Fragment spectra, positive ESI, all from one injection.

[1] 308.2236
Dominant [above 60% of base peak]: 308.223 [precursor]. Major [25-60%]: 290.213 [C18H28NO2+]. Trace [below 5%]: 69.071 [C5H9+], 81.071 [C6H9+], 93.071 [C7H9+], 95.086 [C7H11+], 107.086 [C8H11+], 109.066 [C7H9O+], 119.086 [C9H11+], 123.081, 133.102, 135.117 [C10H15+], 175.112 [C12H15O+], 189.091, 203.108, 231.102, 245.116, 247.144, 263.128, 290.143, 291.125, 291.218.
Which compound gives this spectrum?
Ion formula C18H30NO3+; adduct and structure open. Elutes at 395 s.

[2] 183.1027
Dominant [above 60% of base peak]: 123.081. Major [25-60%]: 95.087 [C7H11+], 151.076 [C9H11O2+], 183.103 [precursor]. Minor [5-25%]: 67.055 [C5H7+], 79.055 [C6H7+], 81.071 [C6H9+], 91.055 [C7H7+], 93.071 [C7H9+], 95.050 [C6H7O+], 105.071 [C8H9+], 109.066 [C7H9O+], 109.102 [C8H13+], 113.965, 119.086 [C9H11+], 124.085, 125.061 [C7H9O2+], 131.975, 137.097 [C9H13O+], 141.092 [C8H13O2+], 155.086, 165.092 [C10H13O2+].
Annotation?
Ion formula C10H15O3+; adduct and structure open. Elutes at 399 s.

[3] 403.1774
Dominant [above 60% of base peak]: 107.086 [C8H11+], 357.173 [C21H25O5+], 403.176 [precursor]. Major [25-60%]: 69.071 [C5H9+], 81.071 [C6H9+], 83.050 [C5H7O+], 93.071 [C7H9+], 95.050 [C6H7O+], 95.087 [C7H11+], 97.066 [C6H9O+], 109.066 [C7H9O+], 114.093, 119.086 [C9H11+], 121.066 [C8H9O+], 121.102, 123.081, 131.087 [C10H11+], 135.082, 145.102 [C11H13+], 149.097 [C10H13O+], 339.163 [C21H23O4+], 385.164.
What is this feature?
Ion formula C22H27O7+; adduct and structure open. Elutes at 395 s.

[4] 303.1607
Dominant [above 60% of base peak]: 135.118 [C10H15+], 303.162 [precursor]. Major [25-60%]: 69.071 [C5H9+], 81.071 [C6H9+], 93.071 [C7H9+], 95.087 [C7H11+], 97.066 [C6H9O+], 107.087 [C8H11+], 119.086 [C9H11+], 145.102 [C11H13+], 153.128 [C10H17O+], 173.097 [C12H13O+], 197.134 [C15H17+], 229.122, 231.160, 243.139 [C16H19O2+], 257.127, 257.155 [C17H21O2+], 285.118, 285.151 [C18H21O3+]. Minor [5-25%]: 121.102, 243.104 [C15H15O3+].
Best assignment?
Ion formula C18H23O4+; adduct and structure open. Elutes at 398 s.

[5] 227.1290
Dominant [above 60% of base peak]: 121.102, 123.081, 149.097 [C10H13O+], 191.107 [C12H15O2+], 209.118 [C12H17O3+], 227.129 [precursor]. Major [25-60%]: 81.071 [C6H9+], 91.055 [C7H7+], 93.071 [C7H9+], 97.102 [C7H13+], 107.087 [C8H11+], 109.066 [C7H9O+], 111.045 [C6H7O2+], 113.061 [C6H9O2+], 125.097 [C8H13O+], 131.086 [C10H11+], 135.081, 153.092 [C9H13O2+], 163.113 [C11H15O+], 167.071 [C9H11O3+], 167.107 [C10H15O2+], 195.102 [C11H15O3+].
Identity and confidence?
Ion C12H19O4+, likely [M+H]+ of C12H18O4; structure open. Elutes at 404 s.

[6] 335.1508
Dominant [above 60% of base peak]: 317.140 [C18H21O5+], 335.151 [precursor]. Major [25-60%]: 93.071 [C7H9+], 95.087 [C7H11+], 107.086 [C8H11+], 109.066 [C7H9O+], 119.086 [C9H11+], 145.102 [C11H13+], 173.097 [C12H13O+], 187.113 [C13H15O+], 201.092 [C13H13O2+], 201.129 [C14H17O+], 215.108 [C14H15O2+], 229.124 [C15H17O2+], 243.139 [C16H19O2+], 257.118 [C16H17O3+], 271.134 [C17H19O3+], 275.130 [C16H19O4+], 289.145 [C17H21O4+], 299.129 [C18H19O4+], 303.899, 317.177.
What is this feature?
Ion formula C18H23O6+; adduct and structure open. Elutes at 396 s.

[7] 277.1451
Dominant [above 60% of base peak]: 231.138 [C15H19O2+], 277.145 [precursor]. Major [25-60%]: 93.071 [C7H9+], 97.102 [C7H13+], 105.071 [C8H9+], 107.086 [C8H11+], 119.086 [C9H11+], 125.097 [C8H13O+], 133.102, 143.086 [C11H11+], 145.102 [C11H13+], 157.102 [C12H13+], 159.118 [C12H15+], 161.097 [C11H13O+], 171.118 [C13H15+], 173.097 [C12H13O+], 189.092 [C12H13O2+], 189.128 [C13H17O+], 203.108 [C13H15O2+], 217.086, 217.122, 259.132.
What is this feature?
Ion formula C16H21O4+; adduct and structure open. Elutes at 402 s.

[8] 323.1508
Dominant [above 60% of base peak]: 217.123 [C14H17O2+], 245.118 [C15H17O3+], 259.134 [C16H19O3+], 305.140 [C17H21O5+], 323.151 [precursor]. Major [25-60%]: 73.066 [C4H9O+], 81.071 [C6H9+], 93.071 [C7H9+], 95.087 [C7H11+], 107.086 [C8H11+], 109.066 [C7H9O+], 119.086 [C9H11+], 123.081, 133.102, 161.096 [C11H13O+], 171.118 [C13H15+], 175.113 [C12H15O+], 203.108 [C13H15O2+], 231.139 [C15H19O2+], 235.133 [C14H19O3+], 277.146 [C16H21O4+], 305.177.
Annotation?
Ion C17H23O6+, likely [M+H]+ of C17H22O6; structure open. Elutes at 399 s.

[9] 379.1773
Dominant [above 60% of base peak]: 83.050 [C5H7O+], 109.066 [C7H9O+], 119.086 [C9H11+], 255.138 [C17H19O2+], 301.145 [C18H21O4+], 315.161 [C19H23O4+], 361.167 [C20H25O6+], 361.249. Major [25-60%]: 93.071 [C7H9+], 109.102 [C8H13+], 121.102, 123.081, 133.102, 171.117 [C13H15+], 187.113 [C13H15O+], 203.108 [C13H15O2+], 227.108 [C15H15O2+], 241.124 [C16H17O2+], 259.134 [C16H19O3+], 273.151 [C17H21O3+], 283.135 [C18H19O3+], 333.171 [C19H25O5+].
Identity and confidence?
Ion C20H27O7+, likely [M+H]+ of C20H26O7; structure open. Elutes at 402 s.
Possible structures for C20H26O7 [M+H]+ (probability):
  CC1COC2C1C13OC4OC(=O)CC45C(C(C)(C)C)CC(OC1=O)C35C2O: 6%
  COC1=C(CO)C2CC(=O)OC3CC4CCC(O)C(=O)C4(C)C(C1=O)C32C: 4%
  Chaparrinone, CC1=CC(=O)C(O)C2(C)C1CC1OC(=O)CC3C(C)C(O)C4(O)OCC13C42: 3%
  other: 87%

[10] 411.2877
Dominant [above 60% of base peak]: 411.287 [precursor]. Major [25-60%]: 393.277 [C22H37N2O4+]. Minor [5-25%]: 201.113 [C10H17O4+], 394.279. Trace [below 5%]: 81.071 [C6H9+], 83.050 [C5H7O+], 93.071 [C7H9+], 95.050 [C6H7O+], 95.086 [C7H11+], 97.066 [C6H9O+], 98.097 [C6H12N+], 107.087 [C8H11+], 109.066 [C7H9O+], 115.040 [C5H7O3+], 119.087 [C9H11+], 121.102, 123.081, 135.081, 202.160 [C14H20N+], 244.207 [C17H26N+], 375.265 [C22H35N2O3+], 377.162.
Annotation?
Ion formula probably C22H39N2O5+. Elutes at 395 s.

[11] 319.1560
Dominant [above 60% of base peak]: 319.156 [precursor]. Major [25-60%]: 119.086 [C9H11+], 171.118 [C13H15+], 199.113 [C14H15O+], 213.128 [C15H17O+], 231.139 [C15H19O2+], 255.140 [C17H19O2+], 259.134 [C16H19O3+], 273.150 [C17H21O3+], 301.146 [C18H21O4+]. Minor [5-25%]: 95.087 [C7H11+], 107.087 [C8H11+], 133.102, 143.086 [C11H11+], 157.102 [C12H13+], 159.118 [C12H15+], 173.097 [C12H13O+], 185.097 [C13H13O+], 185.134 [C14H17+], 213.093 [C14H13O2+], 227.144 [C16H19O+], 241.122 [C16H17O2+].
Which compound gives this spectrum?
Ion formula C18H23O5+; adduct and structure open. Elutes at 404 s.

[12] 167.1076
Dominant [above 60% of base peak]: 107.086 [C8H11+], 149.097 [C10H13O+], 167.107 [precursor]. Major [25-60%]: 79.055 [C6H7+], 93.071 [C7H9+], 109.066 [C7H9O+], 121.102, 131.086 [C10H11+]. Minor [5-25%]: 55.019 [C3H3O+], 81.071 [C6H9+], 91.055 [C7H7+], 105.071 [C8H9+], 108.090, 125.097 [C8H13O+], 150.100. Trace [below 5%]: 67.055 [C5H7+], 71.050 [C4H7O+], 97.066 [C6H9O+], 97.102, 107.050 [C7H7O+], 121.066 [C8H9O+], 125.061 [C7H9O2+].
Best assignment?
Ion formula C10H15O2+; adduct and structure open. Elutes at 391 s.

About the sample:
Listed for the study as a whole: Synechococcus, environmental samples
Mass spectrometer: Q Exactive
Run details: method: Pos mode, MS2
Title: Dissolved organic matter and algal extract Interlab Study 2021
Tags: Marine water, Phytoplankton
